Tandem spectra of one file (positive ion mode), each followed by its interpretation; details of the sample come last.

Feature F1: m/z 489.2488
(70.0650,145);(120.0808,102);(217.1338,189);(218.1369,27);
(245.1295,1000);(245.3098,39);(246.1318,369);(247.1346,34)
Ion formula C28H33N4O4+; adduct and structure open. Likely class: Carboxylic acids and derivatives. Retention time: 538 s.
Assigned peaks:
70.0650 = C4H8N+
120.0808 = C8H10N+
217.1338 = C13H17N2O+
245.1295 = C14H17N2O2+

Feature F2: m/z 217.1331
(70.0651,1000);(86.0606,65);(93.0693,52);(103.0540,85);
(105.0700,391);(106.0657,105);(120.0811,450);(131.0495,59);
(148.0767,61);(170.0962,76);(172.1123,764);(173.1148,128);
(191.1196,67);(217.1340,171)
Ion formula C13H17N2O+; adduct and structure open. May be an in-source fragment. Retention time: 538 s.
Assigned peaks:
70.0651 = C4H8N+
86.0606 = C4H8NO+
93.0693 = C7H9+
103.0540 = C8H7+
105.0700 = C8H9+
106.0657 = C7H8N+
120.0811 = C8H10N+ (C5H7NO lost)
131.0495 = C9H7O+ (C4H10N2 lost)
148.0767 = C9H10NO+ (C4H7N lost)
170.0962 = C12H12N+ (CH5NO lost)
172.1123 = C12H14N+ (CH3NO lost)
217.1340 = C13H17N2O+ precursor

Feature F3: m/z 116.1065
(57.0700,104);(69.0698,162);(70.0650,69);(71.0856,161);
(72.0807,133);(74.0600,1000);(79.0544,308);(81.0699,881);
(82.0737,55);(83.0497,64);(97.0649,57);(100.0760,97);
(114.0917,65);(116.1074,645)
Ion formula C6H14NO+; adduct and structure open. Retention time: 539 s.
Assigned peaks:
57.0700 = C4H9+ (C2H5NO lost)
69.0698 = C5H9+ (CH5NO lost)
70.0650 = C4H8N+ (C2H6O lost)
71.0856 = C5H11+ (CH3NO lost)
72.0807 = C4H10N+ (C2H4O lost)
74.0600 = C3H8NO+ (C3H6 lost)
81.0699 = C6H9+ (H2O + NH3 lost)
100.0760 = C5H10NO+ (CH4 lost)
116.1074 = C6H14NO+ precursor

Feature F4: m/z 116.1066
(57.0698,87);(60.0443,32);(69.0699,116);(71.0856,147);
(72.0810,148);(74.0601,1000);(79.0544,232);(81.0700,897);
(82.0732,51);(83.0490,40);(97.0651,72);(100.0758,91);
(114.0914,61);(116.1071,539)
Ion formula C6H14NO+; adduct and structure open. Retention time: 541 s.
Assigned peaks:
57.0698 = C4H9+ (C2H5NO lost)
69.0699 = C5H9+ (CH5NO lost)
71.0856 = C5H11+ (CH3NO lost)
72.0810 = C4H10N+ (C2H4O lost)
74.0601 = C3H8NO+ (C3H6 lost)
81.0700 = C6H9+ (H2O + NH3 lost)
100.0758 = C5H10NO+ (CH4 lost)
116.1071 = C6H14NO+ precursor

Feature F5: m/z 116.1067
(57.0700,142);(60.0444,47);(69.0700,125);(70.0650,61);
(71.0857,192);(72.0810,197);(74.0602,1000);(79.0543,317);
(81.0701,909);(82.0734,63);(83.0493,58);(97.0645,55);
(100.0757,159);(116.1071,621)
Ion formula C6H14NO+; adduct and structure open. Retention time: 543 s.
Assigned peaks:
57.0700 = C4H9+ (C2H5NO lost)
60.0444 = C2H6NO+ (C4H8 lost)
69.0700 = C5H9+ (CH5NO lost)
70.0650 = C4H8N+ (C2H6O lost)
71.0857 = C5H11+ (CH3NO lost)
72.0810 = C4H10N+ (C2H4O lost)
74.0602 = C3H8NO+ (C3H6 lost)
81.0701 = C6H9+ (H2O + NH3 lost)
100.0757 = C5H10NO+ (CH4 lost)
116.1071 = C6H14NO+ precursor

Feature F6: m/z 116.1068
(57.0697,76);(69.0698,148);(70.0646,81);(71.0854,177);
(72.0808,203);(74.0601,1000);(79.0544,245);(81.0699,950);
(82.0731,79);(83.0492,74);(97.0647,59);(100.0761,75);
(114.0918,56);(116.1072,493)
Ion formula C6H14NO+; adduct and structure open. Retention time: 544 s.
Assigned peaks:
57.0697 = C4H9+ (C2H5NO lost)
69.0698 = C5H9+ (CH5NO lost)
70.0646 = C4H8N+ (C2H6O lost)
71.0854 = C5H11+ (CH3NO lost)
72.0808 = C4H10N+ (C2H4O lost)
74.0601 = C3H8NO+ (C3H6 lost)
81.0699 = C6H9+ (H2O + NH3 lost)
100.0761 = C5H10NO+ (CH4 lost)
116.1072 = C6H14NO+ precursor

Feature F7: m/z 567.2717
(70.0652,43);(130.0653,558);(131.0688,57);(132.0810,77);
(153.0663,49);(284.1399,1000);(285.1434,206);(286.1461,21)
Ion formula C32H35N6O4+; adduct and structure open. Likely class: Carboxylic acids and derivatives. Retention time: 555 s.
Assigned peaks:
70.0652 = C4H8N+
130.0653 = C9H8N+
132.0810 = C9H10N+
153.0663 = C7H9N2O2+
284.1399 = C16H18N3O2+

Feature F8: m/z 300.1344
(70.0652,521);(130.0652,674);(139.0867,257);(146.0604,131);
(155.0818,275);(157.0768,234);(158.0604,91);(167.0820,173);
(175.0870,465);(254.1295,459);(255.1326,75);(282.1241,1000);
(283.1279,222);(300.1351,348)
Level 3: related to the [M+H]+ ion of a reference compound, CC(C)CC1NC(=O)C2CC3(O)c4ccccc4NC3N2C1=O, with -CH4 (-16.0313 Da). That gives C16H17N3O3 ([M+H]+). The scaffold is a hypothesis. Retention time: 555 s.
Assigned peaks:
70.0652 = C4H8N+
130.0652 = C9H8N+
139.0867 = C7H11N2O+
146.0604 = C9H8NO+
155.0818 = C7H11N2O2+
157.0768 = C10H9N2+
158.0604 = C10H8NO+
167.0820 = C8H11N2O2+
175.0870 = C10H11N2O+
254.1295 = C15H16N3O+ (CH2O2 lost)
282.1241 = C16H16N3O2+ (H2O lost)
300.1351 = C16H18N3O3+ precursor

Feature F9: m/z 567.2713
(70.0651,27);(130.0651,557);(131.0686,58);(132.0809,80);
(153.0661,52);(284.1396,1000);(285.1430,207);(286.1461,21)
Ion formula C32H35N6O4+; adduct and structure open. Likely class: Carboxylic acids and derivatives. Retention time: 557 s.
Assigned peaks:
130.0651 = C9H8N+
132.0809 = C9H10N+
153.0661 = C7H9N2O2+
284.1396 = C16H18N3O2+

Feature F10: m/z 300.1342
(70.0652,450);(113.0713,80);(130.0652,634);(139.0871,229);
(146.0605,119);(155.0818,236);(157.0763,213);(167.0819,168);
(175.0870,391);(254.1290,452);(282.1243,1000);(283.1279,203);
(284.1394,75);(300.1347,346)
Level 3: related to the [M+H]+ ion of a known compound, CC(C)CC1NC(=O)C2CC3(O)c4ccccc4NC3N2C1=O, with -CH4 (-16.0313 Da). Ion C16H18N3O3+, neutral C16H17N3O3. The formula is firmer than the structure. Retention time: 557 s.
Assigned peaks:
70.0652 = C4H8N+
130.0652 = C9H8N+
139.0871 = C7H11N2O+
146.0605 = C9H8NO+
155.0818 = C7H11N2O2+
157.0763 = C10H9N2+
167.0819 = C8H11N2O2+
175.0870 = C10H11N2O+
254.1290 = C15H16N3O+ (CH2O2 lost)
282.1243 = C16H16N3O2+ (H2O lost)
300.1347 = C16H18N3O3+ precursor

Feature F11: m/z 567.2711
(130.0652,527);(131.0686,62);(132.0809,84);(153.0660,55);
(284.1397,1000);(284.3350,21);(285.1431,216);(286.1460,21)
Ion formula C32H35N6O4+; adduct and structure open. Likely class: Carboxylic acids and derivatives. Retention time: 559 s.
Assigned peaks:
130.0652 = C9H8N+
132.0809 = C9H10N+
153.0660 = C7H9N2O2+
284.1397 = C16H18N3O2+

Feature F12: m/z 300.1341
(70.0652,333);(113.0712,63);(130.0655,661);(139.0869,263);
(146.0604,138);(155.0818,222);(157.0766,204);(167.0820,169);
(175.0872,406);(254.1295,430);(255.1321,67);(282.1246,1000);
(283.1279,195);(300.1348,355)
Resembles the [M+H]+ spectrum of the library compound (CC(C)CC1NC(=O)C2CC3(O)c4ccccc4NC3N2C1=O, m/z 316.1656); the precursor differs by -CH4. Ion C16H18N3O3+, neutral C16H17N3O3. The formula is firmer than the structure. Retention time: 560 s.
Assigned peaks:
70.0652 = C4H8N+
130.0655 = C9H8N+
139.0869 = C7H11N2O+
146.0604 = C9H8NO+
155.0818 = C7H11N2O2+
157.0766 = C10H9N2+
167.0820 = C8H11N2O2+
175.0872 = C10H11N2O+
254.1295 = C15H16N3O+ (CH2O2 lost)
282.1246 = C16H16N3O2+ (H2O lost)
300.1348 = C16H18N3O3+ precursor

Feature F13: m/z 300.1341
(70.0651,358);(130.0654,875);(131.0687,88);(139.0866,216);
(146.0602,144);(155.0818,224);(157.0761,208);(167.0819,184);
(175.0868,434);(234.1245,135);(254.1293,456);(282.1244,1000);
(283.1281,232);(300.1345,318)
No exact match. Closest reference: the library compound, CC(C)CC1NC(=O)C2CC3(O)c4ccccc4NC3N2C1=O ([M+H]+ 316.1656), shifted by -16.0313 (-CH4). That gives C16H17N3O3 ([M+H]+). Treat the relationship as a lead only. Retention time: 561 s.
Assigned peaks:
70.0651 = C4H8N+
130.0654 = C9H8N+
139.0866 = C7H11N2O+
146.0602 = C9H8NO+
155.0818 = C7H11N2O2+
157.0761 = C10H9N2+
167.0819 = C8H11N2O2+
175.0868 = C10H11N2O+
254.1293 = C15H16N3O+ (CH2O2 lost)
282.1244 = C16H16N3O2+ (H2O lost)
300.1345 = C16H18N3O3+ precursor

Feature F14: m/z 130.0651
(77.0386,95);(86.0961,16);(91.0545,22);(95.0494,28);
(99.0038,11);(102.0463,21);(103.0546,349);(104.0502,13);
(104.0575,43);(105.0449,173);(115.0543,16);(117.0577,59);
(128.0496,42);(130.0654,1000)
Ion formula C9H8N+; adduct and structure open. May be an in-source fragment. Retention time: 563 s.
Assigned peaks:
77.0386 = C6H5+ (C3H3N lost)
91.0545 = C7H7+ (C2HN lost)
103.0546 = C8H7+ (HCN lost)
117.0577 = C8H7N+•
130.0654 = C9H8N+ precursor

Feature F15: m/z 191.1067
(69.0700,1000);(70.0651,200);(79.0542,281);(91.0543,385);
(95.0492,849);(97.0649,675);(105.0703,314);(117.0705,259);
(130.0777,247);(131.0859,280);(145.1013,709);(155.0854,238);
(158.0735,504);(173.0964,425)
Formula only (level 4): ion C12H15O2+; adduct uncertain. Retention time: 591 s.
Assigned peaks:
69.0700 = C5H9+
79.0542 = C6H7+
91.0543 = C7H7+
95.0492 = C6H7O+ (C6H8O lost)
97.0649 = C6H9O+ (C6H6O lost)
105.0703 = C8H9+ (C4H6O2 lost)
117.0705 = C9H9+ (C3H6O2 lost)
130.0777 = C10H10+•
131.0859 = C10H11+ (C2H4O2 lost)
145.1013 = C11H13+ (CH2O2 lost)
155.0854 = C12H11+ (2 H2O lost)
158.0735 = C11H10O+•
173.0964 = C12H13O+ (H2O lost)

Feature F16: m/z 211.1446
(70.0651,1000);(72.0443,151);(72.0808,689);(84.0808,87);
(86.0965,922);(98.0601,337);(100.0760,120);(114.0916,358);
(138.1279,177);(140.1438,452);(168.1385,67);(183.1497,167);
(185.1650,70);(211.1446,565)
Ion formula C11H19N2O2+; adduct and structure open. Likely class: Carboxylic acids and derivatives. Retention time: 596 s.
Assigned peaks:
70.0651 = C4H8N+
72.0443 = C3H6NO+
72.0808 = C4H10N+
84.0808 = C5H10N+
86.0965 = C5H12N+
98.0601 = C5H8NO+
100.0760 = C5H10NO+
114.0916 = C6H12NO+ (C5H7NO lost)
138.1279 = C9H16N+ (C2H3NO2 lost)
140.1438 = C9H18N+ (C2HNO2 lost)
168.1385 = C10H18NO+ (HNCO lost)
183.1497 = C10H19N2O+ (CO lost)
211.1446 = C11H19N2O2+ precursor
Structure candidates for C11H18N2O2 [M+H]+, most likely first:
Cyclo(proline-leucine), CC(C)CC1NC(=O)C2CCCN2C1=O, p=22%
other, p=78%

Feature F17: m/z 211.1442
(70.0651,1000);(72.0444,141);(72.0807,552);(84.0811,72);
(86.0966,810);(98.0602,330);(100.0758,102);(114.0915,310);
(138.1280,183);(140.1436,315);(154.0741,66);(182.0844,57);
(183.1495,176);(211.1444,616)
Ion formula C11H19N2O2+; adduct and structure open. Likely class: Carboxylic acids and derivatives. Retention time: 597 s.
Assigned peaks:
70.0651 = C4H8N+
72.0444 = C3H6NO+
72.0807 = C4H10N+
84.0811 = C5H10N+
86.0966 = C5H12N+
98.0602 = C5H8NO+
100.0758 = C5H10NO+
114.0915 = C6H12NO+ (C5H7NO lost)
138.1280 = C9H16N+ (C2H3NO2 lost)
140.1436 = C9H18N+ (C2HNO2 lost)
183.1495 = C10H19N2O+ (CO lost)
211.1444 = C11H19N2O2+ precursor
Structure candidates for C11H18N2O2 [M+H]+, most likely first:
Cyclo(proline-leucine), CC(C)CC1NC(=O)C2CCCN2C1=O, p=22%
other, p=78%

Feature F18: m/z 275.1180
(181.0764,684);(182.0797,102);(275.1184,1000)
Ion C18H15N2O+, likely [M+H]+ of C18H14N2O; structure open. Retention time: 600 s.
Assigned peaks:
181.0764 = C12H9N2+ (C6H6O lost)
275.1184 = C18H15N2O+ precursor
Structure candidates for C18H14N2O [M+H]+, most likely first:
Marinoquinoline D, Oc1ccc(Cc2nc3ccccc3c3cc[nH]c23)cc1, p=11%
other, p=89%

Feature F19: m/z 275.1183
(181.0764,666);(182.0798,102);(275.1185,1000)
Ion C18H15N2O+, likely [M+H]+ of C18H14N2O; structure open. Retention time: 601 s.
Assigned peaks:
181.0764 = C12H9N2+ (C6H6O lost)
275.1185 = C18H15N2O+ precursor
Structure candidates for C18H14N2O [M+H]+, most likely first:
Marinoquinoline D, Oc1ccc(Cc2nc3ccccc3c3cc[nH]c23)cc1, p=11%
other, p=89%

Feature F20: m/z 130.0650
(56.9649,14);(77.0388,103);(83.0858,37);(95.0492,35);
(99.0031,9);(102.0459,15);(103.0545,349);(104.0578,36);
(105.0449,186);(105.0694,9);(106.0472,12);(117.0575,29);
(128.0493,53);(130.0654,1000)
Ion formula C9H8N+; adduct and structure open. May be an in-source fragment. Retention time: 605 s.
Assigned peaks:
77.0388 = C6H5+ (C3H3N lost)
103.0545 = C8H7+ (HCN lost)
130.0654 = C9H8N+ precursor

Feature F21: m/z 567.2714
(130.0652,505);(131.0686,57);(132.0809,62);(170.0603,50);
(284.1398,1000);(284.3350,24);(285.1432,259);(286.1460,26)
Ion formula C32H35N6O4+; adduct and structure open. Likely class: Carboxylic acids and derivatives. Retention time: 606 s.
Assigned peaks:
130.0652 = C9H8N+
132.0809 = C9H10N+
170.0603 = C11H8NO+
284.1398 = C16H18N3O2+

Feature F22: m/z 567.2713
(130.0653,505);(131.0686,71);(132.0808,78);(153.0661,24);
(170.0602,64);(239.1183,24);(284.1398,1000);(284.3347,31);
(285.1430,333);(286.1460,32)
Ion formula C32H35N6O4+; adduct and structure open. Likely class: Carboxylic acids and derivatives. Retention time: 608 s.
Assigned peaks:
130.0653 = C9H8N+
132.0808 = C9H10N+
170.0602 = C11H8NO+
284.1398 = C16H18N3O2+

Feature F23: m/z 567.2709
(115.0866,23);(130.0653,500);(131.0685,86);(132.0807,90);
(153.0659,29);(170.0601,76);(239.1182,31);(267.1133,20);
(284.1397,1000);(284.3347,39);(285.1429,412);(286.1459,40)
Ion formula C32H35N6O4+; adduct and structure open. Likely class: Carboxylic acids and derivatives. Retention time: 609 s.
Assigned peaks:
130.0653 = C9H8N+
132.0807 = C9H10N+
170.0601 = C11H8NO+
284.1397 = C16H18N3O2+

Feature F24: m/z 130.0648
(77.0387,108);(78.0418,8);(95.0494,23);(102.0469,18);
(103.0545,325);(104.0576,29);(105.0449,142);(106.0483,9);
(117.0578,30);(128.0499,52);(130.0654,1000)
Ion formula C9H8N+; adduct and structure open. Retention time: 610 s.
Assigned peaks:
77.0387 = C6H5+ (C3H3N lost)
103.0545 = C8H7+ (HCN lost)
130.0654 = C9H8N+ precursor

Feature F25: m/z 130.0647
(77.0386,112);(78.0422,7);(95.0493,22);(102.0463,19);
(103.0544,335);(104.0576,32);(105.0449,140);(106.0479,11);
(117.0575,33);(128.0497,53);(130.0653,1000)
Ion formula C9H8N+; adduct and structure open. Retention time: 611 s.
Assigned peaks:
77.0386 = C6H5+ (C3H3N lost)
103.0544 = C8H7+ (HCN lost)
130.0653 = C9H8N+ precursor

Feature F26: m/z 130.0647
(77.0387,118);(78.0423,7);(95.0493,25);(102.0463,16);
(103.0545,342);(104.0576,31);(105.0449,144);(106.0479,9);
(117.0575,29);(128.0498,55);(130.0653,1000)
Ion formula C9H8N+; adduct and structure open. Retention time: 614 s.
Assigned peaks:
77.0387 = C6H5+ (C3H3N lost)
103.0545 = C8H7+ (HCN lost)
130.0653 = C9H8N+ precursor

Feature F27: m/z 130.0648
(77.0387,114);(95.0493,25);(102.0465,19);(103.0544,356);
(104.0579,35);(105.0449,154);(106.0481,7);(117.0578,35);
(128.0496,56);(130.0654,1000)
Ion formula C9H8N+; adduct and structure open. Retention time: 615 s.
Assigned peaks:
77.0387 = C6H5+ (C3H3N lost)
103.0544 = C8H7+ (HCN lost)
130.0654 = C9H8N+ precursor

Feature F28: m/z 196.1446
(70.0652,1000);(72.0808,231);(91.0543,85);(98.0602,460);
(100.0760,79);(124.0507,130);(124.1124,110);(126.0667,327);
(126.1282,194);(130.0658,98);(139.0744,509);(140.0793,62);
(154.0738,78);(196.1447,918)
Ion C10H18N3O+, likely [M+H]+ of C10H17N3O; structure open. Retention time: 623 s.
Assigned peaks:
70.0652 = C4H8N+
72.0808 = C4H10N+
91.0543 = C7H7+
98.0602 = C5H8NO+ (C5H10N2 lost)
100.0760 = C5H10NO+ (C5H8N2 lost)
124.0507 = C5H6N3O+ (C5H12 lost)
124.1124 = C8H14N+ (C2H4N2O lost)
126.0667 = C5H8N3O+ (C5H10 lost)
126.1282 = C8H16N+ (C2H2N2O lost)
139.0744 = C6H9N3O+•
196.1447 = C10H18N3O+ precursor

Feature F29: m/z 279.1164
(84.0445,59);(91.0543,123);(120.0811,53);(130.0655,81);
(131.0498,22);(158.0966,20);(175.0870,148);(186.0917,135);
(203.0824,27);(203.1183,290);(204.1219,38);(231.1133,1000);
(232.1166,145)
Ion C14H19N2O2S+, likely [M+H]+ of C14H18N2O2S; structure open. Likely class: Carboxylic acids and derivatives. Retention time: 624 s.
Assigned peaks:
84.0445 = C4H6NO+
91.0543 = C7H7+
120.0811 = C8H10N+
130.0655 = C9H8N+
175.0870 = C10H11N2O+
186.0917 = C12H12NO+ (C2H7NOS lost)
203.1183 = C12H15N2O+ (C2H4OS lost)
231.1133 = C13H15N2O2+ (CH4S lost)
Structure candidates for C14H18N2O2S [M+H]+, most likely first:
3-benzyl-6-(2-methylsulfanylethyl)piperazine-2,5-dione, CSCCC1NC(=O)C(Cc2ccccc2)NC1=O (in silico), p=21%
other, p=79%

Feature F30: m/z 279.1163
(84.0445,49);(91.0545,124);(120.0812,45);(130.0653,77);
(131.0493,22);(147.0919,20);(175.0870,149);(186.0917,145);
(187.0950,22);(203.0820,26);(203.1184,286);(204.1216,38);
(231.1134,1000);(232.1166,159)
Ion C14H19N2O2S+, likely [M+H]+ of C14H18N2O2S; structure open. Likely class: Carboxylic acids and derivatives. Retention time: 626 s.
Assigned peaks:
84.0445 = C4H6NO+
91.0545 = C7H7+
120.0812 = C8H10N+
130.0653 = C9H8N+
175.0870 = C10H11N2O+
186.0917 = C12H12NO+ (C2H7NOS lost)
203.1184 = C12H15N2O+ (C2H4OS lost)
231.1134 = C13H15N2O2+ (CH4S lost)
Structure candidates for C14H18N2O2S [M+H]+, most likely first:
3-benzyl-6-(2-methylsulfanylethyl)piperazine-2,5-dione, CSCCC1NC(=O)C(Cc2ccccc2)NC1=O (in silico), p=21%
other, p=79%

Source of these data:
MS platform: maXis
Preparation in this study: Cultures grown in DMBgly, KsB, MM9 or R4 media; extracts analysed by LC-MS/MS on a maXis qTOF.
Medium: KsB
Run type: medium control
Dataset: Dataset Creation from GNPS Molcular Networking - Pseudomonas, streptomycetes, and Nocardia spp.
